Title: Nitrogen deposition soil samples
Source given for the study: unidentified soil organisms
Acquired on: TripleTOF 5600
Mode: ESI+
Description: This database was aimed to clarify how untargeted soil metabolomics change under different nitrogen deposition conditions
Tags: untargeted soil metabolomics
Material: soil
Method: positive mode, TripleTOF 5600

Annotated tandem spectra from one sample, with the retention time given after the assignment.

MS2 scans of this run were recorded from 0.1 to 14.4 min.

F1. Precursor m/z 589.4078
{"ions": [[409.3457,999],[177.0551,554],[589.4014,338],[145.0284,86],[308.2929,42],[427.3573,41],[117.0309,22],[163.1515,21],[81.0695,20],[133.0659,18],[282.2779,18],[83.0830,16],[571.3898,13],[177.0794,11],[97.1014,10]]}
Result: Ion formula C35H57O7+; adduct and structure open. This ion alone may not settle the call. Observed at 547 s.

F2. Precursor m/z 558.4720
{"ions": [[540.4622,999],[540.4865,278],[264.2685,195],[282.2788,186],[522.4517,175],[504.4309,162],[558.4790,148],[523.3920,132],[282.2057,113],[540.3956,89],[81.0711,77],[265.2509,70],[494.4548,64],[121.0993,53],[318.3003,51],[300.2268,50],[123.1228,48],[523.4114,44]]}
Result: Tentative composition C32H64NO6+. Observed at 546 s.

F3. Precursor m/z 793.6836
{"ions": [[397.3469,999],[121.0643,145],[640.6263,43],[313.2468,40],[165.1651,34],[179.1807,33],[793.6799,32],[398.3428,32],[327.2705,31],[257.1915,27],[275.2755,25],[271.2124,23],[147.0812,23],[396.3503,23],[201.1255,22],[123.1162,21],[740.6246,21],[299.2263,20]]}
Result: Ion formula C56H89O2+; adduct and structure open. Observed at 612 s.

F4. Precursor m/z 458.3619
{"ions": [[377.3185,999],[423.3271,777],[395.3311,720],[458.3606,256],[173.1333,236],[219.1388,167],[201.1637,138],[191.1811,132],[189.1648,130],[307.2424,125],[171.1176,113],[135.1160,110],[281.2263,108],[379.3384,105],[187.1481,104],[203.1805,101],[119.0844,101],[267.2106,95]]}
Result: Precursor ion composition C29H48NO3+; no structure assigned. Observed at 551 s.

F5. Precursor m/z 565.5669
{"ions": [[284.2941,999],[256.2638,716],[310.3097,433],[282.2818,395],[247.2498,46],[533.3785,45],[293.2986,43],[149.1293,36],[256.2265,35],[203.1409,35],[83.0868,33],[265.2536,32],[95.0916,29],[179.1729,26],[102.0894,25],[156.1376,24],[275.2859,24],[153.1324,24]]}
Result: Ion formula C36H73N2O2+; adduct and structure open. Observed at 564 s.
Chance of each structure for C36H72N2O2 [M+H]+: 0.15 CCCCCCCCCCCCCCCCCC(=O)NC(C)NC(=O)CCCCCCCCCCCCCCC (in silico); 0.85 something else

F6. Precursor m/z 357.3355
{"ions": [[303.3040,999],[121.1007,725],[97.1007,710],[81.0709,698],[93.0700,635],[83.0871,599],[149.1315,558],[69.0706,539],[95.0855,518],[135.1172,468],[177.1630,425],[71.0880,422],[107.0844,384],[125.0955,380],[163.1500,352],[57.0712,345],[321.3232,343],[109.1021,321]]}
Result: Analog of 16-hydroxypalmitic acid (O=C(O)CCCCCCCCCCCCCCCO); mass difference +84.0939, +C6H12. Likely C22H44O3, observed as [M+H]+. Suggests C6H12 more (longer chain). Treat the relationship as a lead only. Observed at 542 s.

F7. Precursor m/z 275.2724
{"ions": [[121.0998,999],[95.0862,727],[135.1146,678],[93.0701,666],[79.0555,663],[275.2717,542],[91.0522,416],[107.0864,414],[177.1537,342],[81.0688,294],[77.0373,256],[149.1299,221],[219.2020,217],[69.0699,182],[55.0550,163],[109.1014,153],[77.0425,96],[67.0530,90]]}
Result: Ion formula C20H35+; adduct and structure open. Observed at 559 s.

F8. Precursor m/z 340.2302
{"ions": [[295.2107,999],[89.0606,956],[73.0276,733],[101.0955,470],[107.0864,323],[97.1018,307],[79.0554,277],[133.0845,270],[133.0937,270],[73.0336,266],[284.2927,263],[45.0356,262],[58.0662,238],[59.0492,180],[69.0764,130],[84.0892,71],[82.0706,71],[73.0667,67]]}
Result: Ion formula C15H34NO7+; adduct and structure open. Observed at 593 s.

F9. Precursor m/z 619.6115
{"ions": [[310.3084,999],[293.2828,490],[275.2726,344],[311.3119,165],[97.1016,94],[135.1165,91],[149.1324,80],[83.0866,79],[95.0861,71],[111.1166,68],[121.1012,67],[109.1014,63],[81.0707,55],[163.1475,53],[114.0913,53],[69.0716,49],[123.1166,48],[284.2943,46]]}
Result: Ion formula C40H79N2O2+; adduct and structure open. Observed at 558 s.

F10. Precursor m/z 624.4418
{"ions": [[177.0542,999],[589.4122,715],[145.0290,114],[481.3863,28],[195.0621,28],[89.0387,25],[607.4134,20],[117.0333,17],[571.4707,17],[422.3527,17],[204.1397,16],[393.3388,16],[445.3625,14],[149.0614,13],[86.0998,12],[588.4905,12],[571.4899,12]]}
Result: Ion C35H62NO8+, likely [M+NH4]+ of C35H58O8; structure open. Class: Cinnamic acids and derivatives. Observed at 551 s.
Chance of each structure for C35H58O8 [M+NH4]+: 0.11 COc1cc(C=CC(=O)OCC(O)COC(=O)CCCCCCCCCCCCCCCCCCCCCO)ccc1O (in silico); 0.05 COc1cc(C=CC(=O)OCCCCCCCCCCCCCCCCCCCCCC(=O)OCC(O)CO)ccc1O (in silico); 0.84 something else

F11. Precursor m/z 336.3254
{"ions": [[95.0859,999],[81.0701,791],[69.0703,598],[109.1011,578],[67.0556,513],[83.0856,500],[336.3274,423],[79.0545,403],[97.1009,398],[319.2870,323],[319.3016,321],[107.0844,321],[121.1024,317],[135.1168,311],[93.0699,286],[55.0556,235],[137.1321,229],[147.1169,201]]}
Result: Ion formula C22H42NO+; adduct and structure open. Observed at 565 s.

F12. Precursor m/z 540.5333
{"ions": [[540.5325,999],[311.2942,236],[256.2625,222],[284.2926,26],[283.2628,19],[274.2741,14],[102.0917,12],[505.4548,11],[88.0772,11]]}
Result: Ion formula C34H70NO3+; adduct and structure open. Observed at 553 s.

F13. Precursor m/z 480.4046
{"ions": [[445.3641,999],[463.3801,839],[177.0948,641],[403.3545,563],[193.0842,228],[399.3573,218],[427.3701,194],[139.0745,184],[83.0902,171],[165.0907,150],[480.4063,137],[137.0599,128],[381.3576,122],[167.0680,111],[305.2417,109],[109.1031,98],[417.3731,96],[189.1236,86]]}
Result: Ion C29H54NO4+, likely [M+NH4]+ of C29H50O4; structure open. Observed at 600 s.
Chance of each structure for C29H50O4 [M+NH4]+: 0.16 CC1=C(CCC(C)(O)CCCC(C)CCCC(C)CCCC(C)C)C(=O)C2(C)OC2(C)C1=O; 0.15 Alpha-Tocospiro A, CC(=O)C1(O)C(C)=C(C)C(=O)C12CCC(C)(CCCC(C)CCCC(C)CCCC(C)C)O2; 0.10 CC1=C(C)C(=O)C2(CCC(C)(O)CCCC(C)CCCC(C)CCCC(C)C)OC2(C)C1=O; 0.07 CC1=C2CCC(C)(CCCC(C)CCCC(C)CCCC(C)C)OC23OC3(C)C(C)(O)C1=O; 0.05 CC(=O)C12OC(C)(CCCC(C)CCCC(C)CCCC(C)C)CCC1(O)C(=O)C(C)=C2C; 0.47 something else

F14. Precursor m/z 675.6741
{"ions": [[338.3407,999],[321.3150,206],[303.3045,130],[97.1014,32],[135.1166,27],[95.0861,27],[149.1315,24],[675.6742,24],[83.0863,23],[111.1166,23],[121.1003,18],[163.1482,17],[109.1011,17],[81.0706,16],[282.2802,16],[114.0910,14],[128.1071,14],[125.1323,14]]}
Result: Ion formula C44H87N2O2+; adduct and structure open. Observed at 585 s.

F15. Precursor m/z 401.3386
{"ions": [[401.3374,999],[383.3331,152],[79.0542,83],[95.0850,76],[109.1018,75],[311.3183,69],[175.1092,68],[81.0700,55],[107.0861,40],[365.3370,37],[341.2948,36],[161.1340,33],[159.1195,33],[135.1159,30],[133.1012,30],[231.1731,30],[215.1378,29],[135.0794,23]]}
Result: Ion formula C27H45O2+; adduct and structure open. Observed at 568 s.
Chance of each structure for C27H44O2 [M+H]+: 0.23 alfacalcidol, C=C1C(=CC=C2CCCC3(C)C2CCC3C(C)CCCC(C)C)CC(O)CC1O; 0.07 7-Oxocholesterol, CC(C)CCCC(C)C1CCC2C3C(=O)C=C4CC(O)CCC4(C)C3CCC12C; 0.07 7-Dehydrocholesterol 5,6-oxide, CC(C)CCCC(C)C1CCC2C3=CC4OC45CC(O)CCC5(C)C3CCC21C; 0.63 something else

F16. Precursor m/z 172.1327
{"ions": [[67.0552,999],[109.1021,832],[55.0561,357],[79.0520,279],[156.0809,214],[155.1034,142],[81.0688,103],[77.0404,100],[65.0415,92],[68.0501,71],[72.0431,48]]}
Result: Ion formula C9H18NO2+; adduct and structure open. Observed at 620 s.

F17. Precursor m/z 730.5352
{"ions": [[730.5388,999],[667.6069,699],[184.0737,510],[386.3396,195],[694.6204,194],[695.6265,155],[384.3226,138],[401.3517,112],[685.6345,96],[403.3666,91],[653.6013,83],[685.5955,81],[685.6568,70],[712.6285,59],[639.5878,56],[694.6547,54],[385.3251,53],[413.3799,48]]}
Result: PC 32:2, C40H76NO8P, [M+H]+; phosphatidylcholine by its class-specific fragments. Observed at 619 s.

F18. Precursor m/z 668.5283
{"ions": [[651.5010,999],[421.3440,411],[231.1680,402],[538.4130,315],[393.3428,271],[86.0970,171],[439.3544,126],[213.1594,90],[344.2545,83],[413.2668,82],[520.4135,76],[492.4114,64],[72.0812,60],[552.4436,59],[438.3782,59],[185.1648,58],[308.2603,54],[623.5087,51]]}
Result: Ion C36H70N5O6+, likely [M+NH4]+ of C36H66N4O6; structure open. Observed at 558 s.

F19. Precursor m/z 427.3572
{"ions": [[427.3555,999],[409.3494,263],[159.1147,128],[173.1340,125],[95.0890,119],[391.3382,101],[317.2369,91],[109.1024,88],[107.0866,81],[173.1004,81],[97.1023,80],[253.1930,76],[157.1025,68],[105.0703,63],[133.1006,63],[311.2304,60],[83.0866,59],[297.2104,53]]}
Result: Ion formula C29H47O2+; adduct and structure open. Class: Steroids and steroid derivatives. Observed at 569 s.
Chance of each structure for C29H46O2 [M+H]+: 0.14 CC(C)=CCCC(C)C1CCC2C3=C(CCC21C)C1(C)CCC(O)C(C)(C=O)C1CC3; 0.08 CC(C)CCCC(C)C1C(=O)CC2C3CC=C4C(C)(CCC(O)C45CC5)C3CCC21C; 0.04 CC(C)CCCC(C)C1CC(O)C2C3CC=C4C5(CC5)C(=O)CCC4(C)C3CCC12C; 0.74 something else

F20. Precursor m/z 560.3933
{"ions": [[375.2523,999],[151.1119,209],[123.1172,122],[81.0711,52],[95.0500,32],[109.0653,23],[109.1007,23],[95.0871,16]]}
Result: triacylglycerol; TG 30:6; C33H50O6; [M+NH4]+. Observed at 576 s.

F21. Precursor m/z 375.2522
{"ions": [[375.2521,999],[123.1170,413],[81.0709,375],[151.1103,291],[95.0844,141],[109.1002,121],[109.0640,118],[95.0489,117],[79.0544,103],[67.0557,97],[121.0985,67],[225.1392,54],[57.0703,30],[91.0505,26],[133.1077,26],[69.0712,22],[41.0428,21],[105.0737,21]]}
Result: Ion formula C23H35O4+; adduct and structure open. Observed at 576 s.

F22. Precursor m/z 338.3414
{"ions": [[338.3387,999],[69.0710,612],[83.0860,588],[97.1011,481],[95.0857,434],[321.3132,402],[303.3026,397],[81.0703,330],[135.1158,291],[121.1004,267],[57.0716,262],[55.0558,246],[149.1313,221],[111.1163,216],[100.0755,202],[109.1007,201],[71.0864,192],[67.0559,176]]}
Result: Ion formula C22H44NO+; adduct and structure open. Class: Fatty Acyls. Observed at 585 s.

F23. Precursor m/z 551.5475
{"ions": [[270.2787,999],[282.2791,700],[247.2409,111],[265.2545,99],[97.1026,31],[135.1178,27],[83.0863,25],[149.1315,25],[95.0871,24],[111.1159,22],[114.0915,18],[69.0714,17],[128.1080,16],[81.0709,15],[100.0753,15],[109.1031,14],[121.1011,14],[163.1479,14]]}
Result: Ion formula C35H71N2O2+; adduct and structure open. Observed at 542 s.

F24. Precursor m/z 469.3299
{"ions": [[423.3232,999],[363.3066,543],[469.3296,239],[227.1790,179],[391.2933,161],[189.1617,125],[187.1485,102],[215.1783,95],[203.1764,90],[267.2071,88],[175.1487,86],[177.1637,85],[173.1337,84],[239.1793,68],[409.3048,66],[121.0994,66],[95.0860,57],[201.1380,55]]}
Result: Ion formula C30H45O4+; adduct and structure open. Observed at 555 s.

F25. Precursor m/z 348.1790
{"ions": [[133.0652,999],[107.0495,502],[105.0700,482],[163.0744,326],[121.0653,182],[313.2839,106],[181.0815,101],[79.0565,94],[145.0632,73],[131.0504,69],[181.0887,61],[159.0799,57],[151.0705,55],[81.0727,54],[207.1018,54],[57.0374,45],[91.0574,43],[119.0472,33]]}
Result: Ion C19H26NO5+, likely [M+NH4]+ of C19H22O5; structure open. Observed at 542 s.
Chance of each structure for C19H22O5 [M+NH4]+: 0.13 OCC(O)COc1ccc(Cc2ccc(OCC3CO3)cc2)cc1; 0.06 OCC(O)COc1ccccc1Cc1ccccc1OCC1CO1; 0.05 OCC(O)COc1ccccc1Cc1ccc(OCC2CO2)cc1; 0.76 something else

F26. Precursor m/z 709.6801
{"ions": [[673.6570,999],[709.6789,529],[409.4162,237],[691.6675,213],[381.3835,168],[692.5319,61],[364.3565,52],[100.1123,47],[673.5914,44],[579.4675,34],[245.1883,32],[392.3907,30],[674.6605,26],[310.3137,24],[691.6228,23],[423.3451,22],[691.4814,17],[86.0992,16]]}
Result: Ion C44H89N2O4+, likely [M+H]+ of C44H88N2O4; structure open. Observed at 570 s.
Chance of each structure for C44H88N2O4 [M+H]+: 0.13 CCCCCCC(O)CCCCCCCCCCC(=O)NCCCCCCCCNC(=O)CCCCCCCCCCC(O)CCCCCC (in silico); 0.04 2-hydroxy-N-[4-(2-hydroxyicosanoylamino)butyl]icosanamide, CCCCCCCCCCCCCCCCCCC(O)C(=O)NCCCCNC(=O)C(O)CCCCCCCCCCCCCCCCCC; 0.03 CCCCCCCCC(O)CCCCCCCCCCC(=O)NCCCCCCNC(=O)CCCCCCCCCCC(O)CCCCCC (in silico); 0.80 something else

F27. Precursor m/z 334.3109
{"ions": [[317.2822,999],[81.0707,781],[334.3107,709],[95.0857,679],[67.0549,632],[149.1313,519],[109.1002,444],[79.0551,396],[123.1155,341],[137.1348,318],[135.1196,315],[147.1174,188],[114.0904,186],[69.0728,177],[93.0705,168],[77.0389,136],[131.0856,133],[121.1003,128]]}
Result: Ion formula C22H40NO+; adduct and structure open. Observed at 542 s.
